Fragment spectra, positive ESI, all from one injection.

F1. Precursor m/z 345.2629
m/z 121.1009 : 4285 = C9H13+, 133.1011 : 3282 = C10H13+, 147.1165 : 3017 = C11H15+, 149.1311 : 2508, 152.0208 : 2399, 157.1003 : 9236 = C12H13+, 175.1116 : 9999 = C12H15O+, 203.1063 : 3210, 225.1274 : 2774, 253.1593 : 2844, 259.1700 : 3024, 327.1573 : 2585, 327.1959 : 2940, 336.0019 : 2490.
Composition C19H37O5+; not identified further. Confidence 0.94. Retention time: 16.4 min.

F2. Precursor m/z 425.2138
m/z 127.0363 : 154, 129.0520 : 217 = C4H10NaO3+, 211.0937 : 196 = C9H16NaO4+, 215.0885 : 224 = C8H16NaO5+, 237.1091 : 186, 255.1197 : 121, 257.1743 : 124, 279.1565 : 143, 297.1669 : 263 = C14H26NaO5+, 319.2234 : 120, 321.2393 : 212, 383.1668 : 4707 = C17H28NaO8+ loss of C3H6, 384.1703 : 111, 425.2136 : 9999 = C20H34NaO8+ precursor.
Ion C20H34NaO8+, likely [M+Na]+ of C20H34O8; structure open. Confidence 1.00. Retention time: 16.6 min.

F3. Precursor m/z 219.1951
m/z 55.0540 : 1406 = C4H7+, 57.0697 : 2808 = C4H9+, 83.0851 : 2270 = C6H11+, 89.0593 : 9999, 101.0956 : 2502 = C6H13O+, 107.0698 : 2674 = C4H11O3+, 158.0961 : 2396, 159.1171 : 1626, 171.1045 : 1244, 173.1320 : 2099, 187.0870 : 1944, 201.1260 : 2028, 203.1424 : 1378, 204.0920 : 1553.
Composition C12H27O3+; not identified further. Confidence 0.98. Retention time: 16.8 min.
Chance of each structure for C12H26O3 [M+H]+: 2-(2-octoxyethoxy)ethanol, CCCCCCCCOCCOCCO 15% | 1-[2-(2-butoxyethoxy)ethoxy]butane, CCCCOCCOCCOCCCC 13% | none of these 72%

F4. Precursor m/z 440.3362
m/z 117.0545 : 575 = C5H9O3+, 159.1166 : 441 = C12H15+, 161.1322 : 435 = C12H17+, 185.1317 : 582 = C14H17+, 213.1638 : 840 = C16H21+, 227.1431 : 1036 = C16H19O+, 227.1796 : 666 = C17H23+, 259.1711 : 431, 275.2006 : 654, 319.2419 : 703, 337.2521 : 1099 = C24H33O+, 369.2780 : 9999 = C25H37O2+ loss of H9NO3, 387.2891 : 627 = C25H39O3+ loss of 2 H2O + NH3, 431.9988 : 665.
Ion C25H46NO5+, likely [M+NH4]+ of C25H42O5; structure open. Class: Steroids and steroid derivatives. Confidence 0.92. Retention time: 17.2 min.
Chance of each structure for C25H42O5 [M+NH4]+: Cholic Acid, Methyl Ester, COC(=O)CCC(C)C1CCC2C3C(O)CC4CC(O)CCC4(C)C3CC(O)C12C 18% | CC(CC(C)C1CCC2C3C(O)CC4CC(O)CCC4(C)C3CC(O)C12C)C(=O)O 5% | none of these 77%

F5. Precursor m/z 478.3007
m/z 69.0695 : 986 = C5H9+, 101.0591 : 1005 = C5H9O2+, 111.0434 : 1077 = C6H7O2+, 129.0542 : 4004 = C6H9O3+, 143.0702 : 1520 = C7H11O3+, 147.0647 : 2490 = C6H11O4+, 161.0806 : 2481 = C7H13O4+, 197.1174 : 663 = C11H17O3+, 215.1268 : 2956 = C11H19O4+, 217.1045 : 533, 229.1429 : 9999 = C12H21O4+, 301.2007 : 2822 = C16H29O5+, 309.0973 : 743, 310.0989 : 539.
Ion C23H44NO9+, likely [M+NH4]+ of C23H40O9; structure open. Confidence 0.98. Retention time: 17.3 min.

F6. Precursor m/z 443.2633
m/z 69.0697 : 2029 = C5H9+, 83.0489 : 905 = C5H7O+, 101.0595 : 857 = C5H9O2+, 111.0439 : 4062 = C6H7O2+, 115.0752 : 2400 = C6H11O2+, 129.0545 : 9999 = C6H9O3+, 143.0702 : 3452 = C7H11O3+, 147.0651 : 1693 = C6H11O4+, 161.0808 : 4318 = C7H13O4+, 179.1065 : 649 = C11H15O2+, 197.1172 : 877 = C11H17O3+, 215.1277 : 1224 = C11H19O4+, 229.1434 : 5458 = C12H21O4+, 230.1468 : 605.
Composition C23H39O8+; not identified further. Confidence 0.95. Retention time: 17.3 min.

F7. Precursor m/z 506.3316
m/z 101.0581 : 604, 129.0544 : 3147 = C6H9O3+, 143.0693 : 1193 = C7H11O3+, 147.0653 : 2374 = C6H11O4+, 161.0797 : 1996 = C7H13O4+, 215.1276 : 4148 = C11H19O4+, 229.1430 : 9999 = C12H21O4+, 243.1157 : 2215 = C19H15+, 301.1985 : 1838, 346.3933 : 668, 429.2450 : 710, 463.2926 : 1244, 497.2712 : 613, 506.3355 : 979 = C25H48NO9+ precursor.
Ion C25H48NO9+, likely [M+NH4]+ of C25H44O9; structure open. Confidence 0.91. Retention time: 17.3 min.

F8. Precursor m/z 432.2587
m/z 69.0695 : 1022 = C5H9+, 101.0594 : 1893 = C5H9O2+, 111.0436 : 2492 = C6H7O2+, 129.0544 : 8808 = C6H9O3+, 147.0650 : 9999 = C6H11O4+, 151.1115 : 346, 179.1064 : 669 = C11H15O2+, 183.1012 : 1930 = C10H15O3+, 197.1168 : 1158 = C11H17O3+, 201.1119 : 8002 = C10H17O4+, 215.1273 : 5483 = C11H19O4+, 269.1750 : 913 = C15H25O4+, 287.1857 : 1535 = C15H27O5+, 415.2318 : 5322 = C21H35O8+ loss of NH3.
Ion C21H38NO8+, likely [M+NH4]+ of C21H34O8; structure open. Confidence 0.97. Retention time: 17.4 min.

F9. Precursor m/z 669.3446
m/z 129.0546 : 499 = C6H9O3+, 147.0651 : 505 = C6H11O4+, 215.1278 : 565 = C11H19O4+, 287.1853 : 535 = C15H27O5+, 383.1676 : 2209 = C17H28NaO8+, 384.1716 : 425, 451.2298 : 1042 = C22H36NaO8+, 455.2249 : 2074 = C21H36NaO9+, 456.2281 : 431, 523.2869 : 629 = C26H44NaO9+, 541.2983 : 406, 597.2878 : 920, 598.2913 : 308, 669.3455 : 9999 = C32H54NaO13+ precursor.
Ion C32H54NaO13+, likely [M+Na]+ of C32H54O13; structure open. Confidence 0.95. Retention time: 17.5 min.

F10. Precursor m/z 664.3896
m/z 101.0587 : 1357 = C5H9O2+, 111.0429 : 1189 = C6H7O2+, 129.0545 : 4296 = C6H9O3+, 147.0650 : 3696 = C6H11O4+, 185.0945 : 881, 197.1155 : 1359, 201.1118 : 1958 = C10H17O4+, 215.1272 : 9999 = C11H19O4+, 429.2448 : 1383, 450.7220 : 712.
Ion C32H58NO13+, likely [M+NH4]+ of C32H54O13; structure open. Confidence 0.96. Retention time: 17.5 min.

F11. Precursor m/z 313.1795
m/z 145.0648 : 384 = C10H9O+, 171.1168 : 319 = C13H15+, 185.0961 : 9999 = C13H13O+, 186.0993 : 779, 197.0961 : 1204 = C14H13O+, 211.1117 : 1289 = C15H15O+, 249.1638 : 364 = C19H21+ loss of CH2O2 + H2O, 267.1744 : 1176 = C19H23O+ loss of CH2O2, 296.3312 : 475, 313.1800 : 1727 = C20H25O3+ precursor.
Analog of 1,4a-dimethyl-9-oxo-7-propan-2-yl-3,4,10,10a-tetrahydro-2H-phenanthrene-1-carboxylic acid (CC(C)c1ccc2c(c1)C(=O)CC1C(C)(C(=O)O)CCCC21C); mass difference -2.0157, -H2. Formula C20H24O3, [M+H]+. Most simply two fewer hydrogens (one more ring or double bond), position undetermined. The scaffold is a hypothesis. Retention time: 17.7 min.

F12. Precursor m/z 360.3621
m/z 58.0649 : 382 = C3H8N+, 91.0540 : 3471 = C7H7+, 92.0573 : 164, 268.2998 : 5156 = C18H38N+ loss of C7H8, 269.3032 : 761, 360.3624 : 9999 = C25H46N+ precursor.
Composition C25H46N+; not identified further. Class: Benzene and substituted derivatives. Confidence 1.00. Retention time: 18.4 min.

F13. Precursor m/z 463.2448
m/z 57.0697 : 667 = C4H9+, 73.0646 : 345, 83.0853 : 249, 89.0594 : 9999 = C4H9O2+, 90.0628 : 233, 101.0959 : 612 = C6H13O+, 107.0701 : 643 = C4H11O3+, 145.1222 : 1180 = C8H17O2+, 175.0154 : 1205 = C6H8O4P+, 201.0308 : 358.
Composition C22H40O8P+; not identified further. Confidence 0.91. Retention time: 18.7 min.

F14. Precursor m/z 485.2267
m/z 89.0594 : 628 = C4H9O2+, 146.9816 : 247, 185.1145 : 2529 = C8H18NaO3+, 196.9971 : 526 = C6H7NaO4P+, 247.0705 : 208, 341.1120 : 9999 = C14H23NaO6P+, 342.1153 : 957, 397.1748 : 772 = C18H31NaO6P+ loss of C4H8O2, 485.2267 : 1109 = C22H39NaO8P+ precursor.
Ion C22H39NaO8P+, likely [M+Na]+ of C22H39O8P; structure open. Class: Organic phosphoric acids and derivatives. Confidence 0.95. Retention time: 18.7 min.
Chance of each structure for C22H39O8P [M+Na]+: CCCCOCCOCCOP(=O)(OCCOCCOCCCC)Oc1ccccc1 (in silico) 21% | none of these 79%

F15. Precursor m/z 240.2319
m/z 83.0852 : 232, 158.1538 : 9999 = C9H20NO+ loss of C6H10, 240.2319 : 6640 = C15H30NO+ precursor.
Ion C15H30NO+, likely [M+H]+ of C15H29NO; structure open. Confidence 1.00. Retention time: 18.7 min.
Chance of each structure for C15H29NO [M+H]+: N-cyclohexylnonanamide, CCCCCCCCC(=O)NC1CCCCC1 (in silico) 15% | none of these 85%

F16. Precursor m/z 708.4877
m/z 57.0696 : 1643 = C4H9+, 87.0437 : 2254 = C4H7O2+, 89.0593 : 9999 = C4H9O2+, 121.0644 : 3864 = C8H9O+, 133.0856 : 5888 = C6H13O3+, 135.0798 : 843 = C9H11O+, 147.0802 : 3574 = C10H11O+, 149.0964 : 1426 = C10H13O+, 162.0760 : 1961 = C6H12NO4+, 165.0911 : 1991 = C10H13O2+, 180.0862 : 2517 = C6H14NO5+, 222.0974 : 1334 = C8H16NO6+, 233.1896 : 9511 = C16H25O+, 277.2160 : 5371 = C18H29O2+.
Composition C36H70NO12+; not identified further. Class: Benzene and substituted derivatives. Confidence 0.99. Retention time: 18.7 min.

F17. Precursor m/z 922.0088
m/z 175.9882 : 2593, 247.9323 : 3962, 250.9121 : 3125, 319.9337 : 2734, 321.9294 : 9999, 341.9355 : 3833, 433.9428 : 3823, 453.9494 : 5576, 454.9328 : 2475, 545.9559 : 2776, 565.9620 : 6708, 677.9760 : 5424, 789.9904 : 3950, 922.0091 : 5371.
Not annotated. Retention time: 19.7 min.

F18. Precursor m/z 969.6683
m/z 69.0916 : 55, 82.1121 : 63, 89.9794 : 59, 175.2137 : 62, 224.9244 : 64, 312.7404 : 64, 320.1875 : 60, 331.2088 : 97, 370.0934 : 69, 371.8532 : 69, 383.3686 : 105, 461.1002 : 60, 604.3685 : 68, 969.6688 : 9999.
Unassigned. Retention time: 19.8 min.

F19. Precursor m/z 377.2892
m/z 57.0694 : 460 = C4H9+, 59.0488 : 1407 = C3H7O+, 71.0852 : 563 = C5H11+, 83.0847 : 221, 85.1007 : 904 = C6H13+, 87.0438 : 742 = C4H7O2+, 89.0593 : 1498 = C4H9O2+, 103.0742 : 371, 109.1002 : 275, 117.0543 : 9999 = C5H9O3+, 133.0847 : 402.
Ion C20H41O6+, likely [M+H]+ of C20H40O6; structure open. Class: Carboxylic acids and derivatives. Confidence 0.99. Retention time: 20.3 min.
Chance of each structure for C20H40O6 [M+H]+: CCCCCCCCCCCOCCOCCOCCOCC(=O)OC (in silico) 15% | none of these 85%

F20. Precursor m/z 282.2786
m/z 200.2008 : 9999 = C12H26NO+ loss of C6H10, 201.2041 : 1045, 282.2790 : 4633 = C18H36NO+ precursor.
Ion C18H36NO+, likely [M+H]+ of C18H35NO; structure open. Confidence 0.99. Retention time: 20.5 min.
Chance of each structure for C18H35NO [M+H]+: N-cyclohexyldodecanamide, CCCCCCCCCCCC(=O)NC1CCCCC1 46% | none of these 54%

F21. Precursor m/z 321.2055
m/z 71.0850 : 379, 81.0696 : 393, 95.0855 : 676 = C7H11+, 107.0850 : 597 = C8H11+, 109.1013 : 409 = C8H13+, 121.1010 : 394, 149.0231 : 9999 = C8H5O3+, 151.8537 : 367, 157.1003 : 586 = C12H13+, 167.0332 : 501 = C8H7O4+, 171.1133 : 371, 211.2479 : 338, 281.7793 : 385, 290.7700 : 339.
Ion C19H29O4+, likely [M+H]+ of C19H28O4; structure open. Class: Benzene and substituted derivatives. Confidence 0.93. Retention time: 20.6 min.
Chance of each structure for C19H28O4 [M+H]+: CCCCCCC(C)OC(=O)c1ccccc1C(=O)OCCC (in silico) 14% | Phthalic acid, octyl propyl ester, CCCCCCCCOC(=O)c1ccccc1C(=O)OCCC 9% | 2-undecoxycarbonylbenzoic acid, CCCCCCCCCCCOC(=O)c1ccccc1C(=O)O 6% | 2-O-(2-ethylhexyl) 1-O-propyl benzene-1,2-dicarboxylate, CCCCC(CC)COC(=O)c1ccccc1C(=O)OCCC 3% | CCCCCC(CC)OC(=O)c1ccccc1C(=O)OCCC (in silico) 3% | none of these 65%

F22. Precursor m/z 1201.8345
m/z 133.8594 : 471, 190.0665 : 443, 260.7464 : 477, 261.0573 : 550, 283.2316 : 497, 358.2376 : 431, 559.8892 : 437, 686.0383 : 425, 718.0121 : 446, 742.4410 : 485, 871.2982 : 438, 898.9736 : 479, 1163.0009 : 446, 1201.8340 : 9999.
Unknown. Retention time: 21.0 min.

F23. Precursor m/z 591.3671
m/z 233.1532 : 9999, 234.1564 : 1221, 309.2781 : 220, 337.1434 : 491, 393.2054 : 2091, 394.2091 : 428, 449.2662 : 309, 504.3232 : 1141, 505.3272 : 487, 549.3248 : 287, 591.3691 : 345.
No confident match or formula. Retention time: 21.3 min.

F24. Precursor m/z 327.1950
m/z 89.0596 : 142, 105.0333 : 319 = C7H5O+, 137.0232 : 1246 = C7H5O3+, 211.1116 : 261 = C15H15O+, 215.0701 : 1926 = C13H11O3+, 239.1069 : 289 = C16H15O2+ loss of C5H12O, 249.1493 : 99, 251.1432 : 130 = C18H19O+ loss of C3H8O2, 267.1737 : 113 = C19H23O+ loss of C2H4O2, 271.1322 : 410 = C17H19O3+ loss of C4H8, 284.2949 : 123, 311.1640 : 1282 = C20H23O3+ loss of CH4, 312.1154 : 118, 327.1952 : 9999 = C21H27O3+ precursor.
Composition C21H27O3+; not identified further. Class: Benzene and substituted derivatives. Confidence 1.00. Retention time: 21.5 min.

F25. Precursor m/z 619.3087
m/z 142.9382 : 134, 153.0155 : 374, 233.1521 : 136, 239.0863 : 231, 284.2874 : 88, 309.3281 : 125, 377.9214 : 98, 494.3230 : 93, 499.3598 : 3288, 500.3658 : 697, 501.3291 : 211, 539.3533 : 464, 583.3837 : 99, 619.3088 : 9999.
No confident match or formula. Retention time: 21.6 min.

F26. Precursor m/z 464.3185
m/z 57.0696 : 2151 = C4H9+, 59.9900 : 565 = CH2NS+, 100.0753 : 523 = C5H10NO+, 116.0526 : 7177 = C5H10NS+, 118.0859 : 364, 156.1381 : 4108 = C9H18NO+, 169.1009 : 412 = C13H13+, 172.1152 : 9999 = C9H18NS+, 173.1186 : 662, 190.1259 : 471 = C9H20NOS+, 320.1672 : 893 = C18H26NO2S+, 352.1937 : 3581 = C19H30NO3S+, 353.1972 : 573, 408.2565 : 1035 = C23H38NO3S+ loss of C4H8.
Ion C27H46NO3S+, likely [M+H]+ of C27H45NO3S; structure open. Confidence 0.76. Retention time: 21.8 min.

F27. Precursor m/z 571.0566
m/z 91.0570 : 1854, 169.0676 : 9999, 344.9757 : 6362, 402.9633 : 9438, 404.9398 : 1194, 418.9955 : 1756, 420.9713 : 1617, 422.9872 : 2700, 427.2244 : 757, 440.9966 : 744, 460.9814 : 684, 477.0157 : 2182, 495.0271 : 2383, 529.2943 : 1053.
Not annotated. Retention time: 22.0 min.

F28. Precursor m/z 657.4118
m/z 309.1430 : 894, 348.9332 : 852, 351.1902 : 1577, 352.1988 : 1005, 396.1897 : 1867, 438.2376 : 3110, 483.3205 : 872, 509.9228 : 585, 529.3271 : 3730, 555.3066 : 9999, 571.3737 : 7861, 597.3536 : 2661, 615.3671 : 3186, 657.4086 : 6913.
No confident match or formula. Retention time: 22.2 min.

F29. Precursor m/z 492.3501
m/z 57.0696 : 1470 = C4H9+, 59.9900 : 503 = CH2NS+, 100.0753 : 451 = C5H10NO+, 116.0526 : 5717 = C5H10NS+, 118.0860 : 394, 156.1380 : 5107 = C9H18NO+, 172.1152 : 9999 = C9H18NS+, 190.1255 : 501 = C9H20NOS+, 320.1678 : 1346 = C18H26NO2S+, 338.1779 : 5532 = C18H28NO3S+, 376.2287 : 235, 380.2263 : 345, 394.2403 : 2737 = C22H36NO3S+ loss of C7H14, 436.2878 : 715 = C25H42NO3S+ loss of C4H8.
Composition C29H50NO3S+; not identified further. Confidence 0.95. Retention time: 22.2 min.

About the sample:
Source given for the study: environmental samples
Instrument: Q Exactive
Preparation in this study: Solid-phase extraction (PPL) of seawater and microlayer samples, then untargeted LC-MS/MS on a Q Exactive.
Setting: seaspray mesocosm
Material: dissolved organic matter
Extract: solid-phase extraction (PPL)
Project: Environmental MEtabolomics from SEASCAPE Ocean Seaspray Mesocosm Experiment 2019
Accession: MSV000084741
